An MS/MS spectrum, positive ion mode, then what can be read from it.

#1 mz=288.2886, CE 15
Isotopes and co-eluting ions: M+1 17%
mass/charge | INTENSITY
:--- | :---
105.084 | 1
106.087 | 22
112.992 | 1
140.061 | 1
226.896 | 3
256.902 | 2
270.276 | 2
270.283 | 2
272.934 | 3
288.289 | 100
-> The ion is C17H38NO2+. Observed at 11.6 min.
Structure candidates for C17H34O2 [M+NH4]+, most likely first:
Methyl hexadecanoate, CCCCCCCCCCCCCCCC(=O)OC: 24%
FA 17:0, CCCCCCCCCCCCCCCCC(=O)O: 9%
something else: 67%
Annotated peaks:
m/z 106.087 C4H12NO2+
m/z 288.289 precursor

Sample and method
Mass spectrometer: Waters SYNAPT G2-S
